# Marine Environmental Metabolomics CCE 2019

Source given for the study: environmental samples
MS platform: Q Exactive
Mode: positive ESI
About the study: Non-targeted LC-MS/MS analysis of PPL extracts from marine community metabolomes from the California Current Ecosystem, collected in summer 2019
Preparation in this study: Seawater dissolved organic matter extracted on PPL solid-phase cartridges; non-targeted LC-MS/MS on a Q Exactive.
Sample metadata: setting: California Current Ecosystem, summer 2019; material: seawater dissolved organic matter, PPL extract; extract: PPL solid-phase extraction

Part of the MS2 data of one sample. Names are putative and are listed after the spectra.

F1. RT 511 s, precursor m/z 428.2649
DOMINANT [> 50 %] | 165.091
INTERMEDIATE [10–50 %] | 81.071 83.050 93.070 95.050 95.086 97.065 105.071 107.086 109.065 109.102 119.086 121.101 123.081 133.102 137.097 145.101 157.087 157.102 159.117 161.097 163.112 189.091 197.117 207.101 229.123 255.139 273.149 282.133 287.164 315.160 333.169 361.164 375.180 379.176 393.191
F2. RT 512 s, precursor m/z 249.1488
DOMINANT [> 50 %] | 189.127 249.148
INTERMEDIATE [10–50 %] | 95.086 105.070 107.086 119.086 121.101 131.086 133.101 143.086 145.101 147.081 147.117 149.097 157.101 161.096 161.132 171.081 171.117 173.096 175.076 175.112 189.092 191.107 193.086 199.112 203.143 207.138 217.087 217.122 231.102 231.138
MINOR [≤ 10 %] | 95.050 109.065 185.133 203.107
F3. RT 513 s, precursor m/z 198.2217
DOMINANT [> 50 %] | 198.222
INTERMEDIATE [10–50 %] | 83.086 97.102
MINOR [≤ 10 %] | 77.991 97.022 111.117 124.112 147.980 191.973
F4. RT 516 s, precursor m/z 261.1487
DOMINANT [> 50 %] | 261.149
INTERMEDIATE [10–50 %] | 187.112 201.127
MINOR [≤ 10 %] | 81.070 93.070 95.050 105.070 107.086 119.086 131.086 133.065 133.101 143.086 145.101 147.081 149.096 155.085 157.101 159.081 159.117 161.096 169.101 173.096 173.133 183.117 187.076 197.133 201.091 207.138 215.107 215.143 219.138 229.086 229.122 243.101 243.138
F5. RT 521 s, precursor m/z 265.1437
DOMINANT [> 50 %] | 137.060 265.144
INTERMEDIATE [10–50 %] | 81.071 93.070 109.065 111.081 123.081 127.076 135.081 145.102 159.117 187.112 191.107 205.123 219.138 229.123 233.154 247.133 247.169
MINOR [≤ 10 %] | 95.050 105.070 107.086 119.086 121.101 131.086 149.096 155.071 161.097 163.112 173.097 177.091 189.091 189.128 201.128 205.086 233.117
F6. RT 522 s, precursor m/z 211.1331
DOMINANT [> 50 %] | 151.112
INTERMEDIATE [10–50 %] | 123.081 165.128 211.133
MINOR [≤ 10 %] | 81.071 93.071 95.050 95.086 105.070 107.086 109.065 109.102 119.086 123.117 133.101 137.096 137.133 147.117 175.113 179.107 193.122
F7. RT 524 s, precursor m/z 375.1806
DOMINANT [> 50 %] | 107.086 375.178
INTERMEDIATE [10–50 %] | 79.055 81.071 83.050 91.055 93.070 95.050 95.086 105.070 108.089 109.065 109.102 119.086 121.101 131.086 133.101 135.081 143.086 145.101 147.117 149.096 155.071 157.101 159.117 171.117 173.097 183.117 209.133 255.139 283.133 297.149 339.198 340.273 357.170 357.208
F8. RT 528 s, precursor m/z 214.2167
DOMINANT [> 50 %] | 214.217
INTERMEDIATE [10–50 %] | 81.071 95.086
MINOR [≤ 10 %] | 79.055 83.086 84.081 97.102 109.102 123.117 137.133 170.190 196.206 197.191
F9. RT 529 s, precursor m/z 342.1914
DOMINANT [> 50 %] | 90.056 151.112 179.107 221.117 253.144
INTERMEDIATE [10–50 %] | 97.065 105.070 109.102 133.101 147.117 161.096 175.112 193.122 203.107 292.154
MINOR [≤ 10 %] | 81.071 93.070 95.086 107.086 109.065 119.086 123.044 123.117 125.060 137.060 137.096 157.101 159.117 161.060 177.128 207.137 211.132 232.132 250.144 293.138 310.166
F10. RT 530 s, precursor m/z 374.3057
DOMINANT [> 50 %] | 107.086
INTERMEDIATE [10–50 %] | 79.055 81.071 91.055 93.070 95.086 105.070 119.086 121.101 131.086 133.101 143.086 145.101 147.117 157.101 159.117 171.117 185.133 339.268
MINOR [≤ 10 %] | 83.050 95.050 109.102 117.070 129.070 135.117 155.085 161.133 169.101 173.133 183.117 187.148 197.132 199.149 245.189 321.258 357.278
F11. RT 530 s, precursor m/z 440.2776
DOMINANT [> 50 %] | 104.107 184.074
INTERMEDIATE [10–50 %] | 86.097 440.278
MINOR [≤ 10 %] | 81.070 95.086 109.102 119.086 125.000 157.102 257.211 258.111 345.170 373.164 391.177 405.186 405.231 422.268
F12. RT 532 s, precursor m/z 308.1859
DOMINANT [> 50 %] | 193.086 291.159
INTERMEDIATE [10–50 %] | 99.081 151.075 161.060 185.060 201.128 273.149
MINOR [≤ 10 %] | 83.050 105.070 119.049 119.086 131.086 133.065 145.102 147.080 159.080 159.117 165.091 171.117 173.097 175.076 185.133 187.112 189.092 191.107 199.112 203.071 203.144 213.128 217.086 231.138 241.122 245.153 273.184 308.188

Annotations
F1 (428.2649): Ion formula C22H38NO7+; adduct and structure open.
Peak formulas, by exact mass: 81.071: C6H9+ | 83.050: C5H7O+ | 93.070: C7H9+ | 95.050: C6H7O+ | 95.086: C7H11+ | 97.065: C6H9O+ | 105.071: C8H9+ | 107.086: C8H11+ | 109.065: C7H9O+ | 109.102: C8H13+ | 119.086: C9H11+ | 121.101: C9H13+ | 123.081: C8H11O+ | 133.102: C10H13+ | 137.097: C9H13O+ | 157.087: C8H13O3+ | 157.102: C12H13+ | 159.117: C12H15+ | 161.097: C11H13O+ | 163.112: C11H15O+ | 165.091: C10H13O2+ | 189.091: C12H13O2+ | 229.123: C15H17O2+ | 315.160: C19H23O4+
F2 (249.1488): Ion formula C15H21O3+; adduct and structure open.
Peak formulas, by exact mass: 95.050: C6H7O+ | 95.086: C7H11+ | 105.070: C8H9+ | 107.086: C8H11+ | 109.065: C7H9O+ | 119.086: C9H11+ | 121.101: C9H13+ | 131.086: C10H11+ | 133.101: C10H13+ | 143.086: C11H11+ | 147.081: C10H11O+ | 147.117: C11H15+ | 149.097: C10H13O+ | 157.101: C12H13+ (loss of C3H8O3) | 161.096: C11H13O+ (loss of C4H8O2) | 161.132: C12H17+ (loss of C3H4O3) | 171.081: C12H11O+ (loss of C3H10O2) | 171.117: C13H15+ (loss of C2H6O3) | 173.096: C12H13O+ (loss of C3H8O2) | 175.076: C11H11O2+ (loss of C4H10O) | 175.112: C12H15O+ (loss of C3H6O2) | 185.133: C14H17+ (loss of CH2O2 + H2O) | 189.092: C12H13O2+ (loss of C3H8O) | 189.127: C13H17O+ (loss of C2H4O2) | 191.107: C12H15O2+ (loss of C3H6O) | 193.086: C11H13O3+ (loss of C4H8) | 199.112: C14H15O+ (loss of CH6O2) | 203.107: C13H15O2+ (loss of C2H6O) | 249.148: precursor
F3 (198.2217): Ion formula C13H28N+; adduct and structure open.
Peak formulas, by exact mass: 83.086: C6H11+ | 97.102: C7H13+ | 111.117: C8H15+ (loss of C5H13N) | 198.222: precursor
F4 (261.1487): Ion formula C16H21O3+; adduct and structure open.
Peak formulas, by exact mass: 81.070: C6H9+ | 93.070: C7H9+ | 95.050: C6H7O+ | 105.070: C8H9+ | 107.086: C8H11+ | 119.086: C9H11+ | 131.086: C10H11+ | 133.065: C9H9O+ | 133.101: C10H13+ | 143.086: C11H11+ | 147.081: C10H11O+ | 149.096: C10H13O+ | 155.085: C12H11+ | 157.101: C12H13+ | 159.081: C11H11O+ | 159.117: C12H15+ | 161.096: C11H13O+ | 169.101: C13H13+ (loss of C3H8O3) | 173.096: C12H13O+ (loss of C4H8O2) | 173.133: C13H17+ (loss of C3H4O3) | 183.117: C14H15+ (loss of C2H6O3) | 187.076: C12H11O2+ (loss of C4H10O) | 187.112: C13H15O+ (loss of C3H6O2) | 197.133: C15H17+ (loss of CH2O2 + H2O) | 201.091: C13H13O2+ (loss of C3H8O) | 201.127: C14H17O+ (loss of C2H4O2) | 215.107: C14H15O2+ (loss of C2H6O) | 215.143: C15H19O+ (loss of CH2O2) | 243.138: C16H19O2+ (loss of H2O) | 261.149: precursor
F5 (265.1437): Ion formula C15H21O4+; adduct and structure open.
Peak formulas, by exact mass: 81.071: C6H9+ | 93.070: C7H9+ | 95.050: C6H7O+ | 105.070: C8H9+ | 107.086: C8H11+ | 109.065: C7H9O+ | 111.081: C7H11O+ | 119.086: C9H11+ | 121.101: C9H13+ | 123.081: C8H11O+ | 127.076: C7H11O2+ | 131.086: C10H11+ | 135.081: C9H11O+ | 137.060: C8H9O2+ | 149.096: C10H13O+ | 155.071: C8H11O3+ | 159.117: C12H15+ | 161.097: C11H13O+ | 163.112: C11H15O+ | 173.097: C12H13O+ (loss of C3H8O3) | 177.091: C11H13O2+ (loss of C4H8O2) | 187.112: C13H15O+ (loss of C2H6O3) | 189.091: C12H13O2+ (loss of C3H8O2) | 189.128: C13H17O+ (loss of C2H4O3) | 191.107: C12H15O2+ (loss of C3H6O2) | 201.128: C14H17O+ (loss of CH2O2 + H2O) | 205.086: C12H13O3+ (loss of C3H8O) | 205.123: C13H17O2+ (loss of C2H4O2) | 219.138: C14H19O2+ (loss of CH2O2) | 229.123: C15H17O2+ (loss of 2 H2O) | 233.117: C14H17O3+ (loss of CH4O) | 265.144: precursor
F6 (211.1331): Ion formula C12H19O3+; adduct and structure open.
Peak formulas, by exact mass: 109.065: C7H9O+ | 123.081: C8H11O+ (loss of C4H8O2) | 133.101: C10H13+ (loss of C2H6O3) | 151.112: C10H15O+ (loss of C2H4O2) | 165.128: C11H17O+ (loss of CH2O2) | 179.107: C11H15O2+ (loss of CH4O) | 193.122: C12H17O2+ (loss of H2O) | 211.133: precursor
F7 (375.1806): No annotation.
F8 (214.2167): Ion C13H28NO+, likely [M+H]+ of C13H27NO; structure open.
Possible structures for C13H27NO [M+H]+ (probability): 23% 2-aminotridec-4-en-1-ol, CCCCCCCCC=CCC(N)CO | 13% 13-aminotridecan-2-one, CC(=O)CCCCCCCCCCCN | 8% 11-(oxiran-2-yl)undecan-1-amine, NCCCCCCCCCCCC1CO1 | 56% other
Peak formulas, by exact mass: 81.071: C6H9+ | 83.086: C6H11+ | 95.086: C7H11+ | 97.102: C7H13+ | 109.102: C8H13+ | 137.133: C10H17+ (loss of C3H11NO) | 196.206: C13H26N+ (loss of H2O) | 197.191: C13H25O+ (loss of NH3) | 214.217: precursor
F9 (342.1914): Ion formula C17H28NO6+; adduct and structure open.
Peak formulas, by exact mass: 81.071: C6H9+ | 90.056: C3H8NO2+ | 93.070: C7H9+ | 95.086: C7H11+ | 97.065: C6H9O+ | 105.070: C8H9+ | 107.086: C8H11+ | 109.102: C8H13+ | 119.086: C9H11+ | 123.044: C7H7O2+ | 123.117: C9H15+ | 133.101: C10H13+ | 137.060: C8H9O2+ | 137.096: C9H13O+ | 147.117: C11H15+ | 151.112: C10H15O+ | 157.101: C12H13+ | 159.117: C12H15+ | 161.060: C10H9O2+ | 161.096: C11H13O+ | 175.112: C12H15O+ | 177.128: C12H17O+ | 179.107: C11H15O2+ | 193.122: C12H17O2+ | 221.117: C13H17O3+ | 253.144: C14H21O4+ (loss of C3H7NO2) | 310.166: C16H24NO5+ (loss of CH4O)
F10 (374.3057): Ion formula C24H40NO2+; adduct and structure open.
Peak formulas, by exact mass: 79.055: C6H7+ | 81.071: C6H9+ | 83.050: C5H7O+ | 91.055: C7H7+ | 93.070: C7H9+ | 95.050: C6H7O+ | 95.086: C7H11+ | 105.070: C8H9+ | 107.086: C8H11+ | 109.102: C8H13+ | 117.070: C9H9+ | 119.086: C9H11+ | 121.101: C9H13+ | 129.070: C10H9+ | 131.086: C10H11+ | 133.101: C10H13+ | 135.117: C10H15+ | 143.086: C11H11+ | 147.117: C11H15+ | 155.085: C12H11+ | 157.101: C12H13+ | 159.117: C12H15+ | 169.101: C13H13+ | 171.117: C13H15+ | 173.133: C13H17+ | 183.117: C14H15+ | 185.133: C14H17+ | 187.148: C14H19+ | 197.132: C15H17+ | 199.149: C15H19+ | 321.258: C24H33+ (loss of 2 H2O + NH3)
F11 (440.2776): LPC 12:0, C20H42NO7P, [M+H]+; lysophosphatidylcholine by its class-specific fragments. Branching and the place of the chain on the backbone are not determined.
Peak formulas, by exact mass: 86.097: C5H12N+ | 104.107: C5H14NO+ | 125.000: C2H6O4P+ | 184.074: C5H15NO4P+ | 257.211: C15H29O3+ | 422.268: C20H41NO6P+ (loss of H2O) | 440.278: precursor
F12 (308.1859): Ion C17H26NO4+, likely [M+NH4]+ of C17H22O4; structure open.
Peak formulas, by exact mass: 83.050: C5H7O+ | 99.081: C6H11O+ | 119.049: C8H7O+ | 119.086: C9H11+ | 133.065: C9H9O+ | 147.080: C10H11O+ | 151.075: C9H11O2+ | 159.080: C11H11O+ | 161.060: C10H9O2+ | 165.091: C10H13O2+ | 175.076: C11H11O2+ | 185.133: C14H17+ | 189.092: C12H13O2+ | 193.086: C11H13O3+ | 201.128: C14H17O+ | 203.144: C14H19O+ | 213.128: C15H17O+ (loss of C2H9NO3) | 231.138: C15H19O2+ (loss of C2H7NO2) | 273.149: C17H21O3+ (loss of H2O + NH3) | 291.159: C17H23O4+ (loss of NH3) | 308.188: precursor
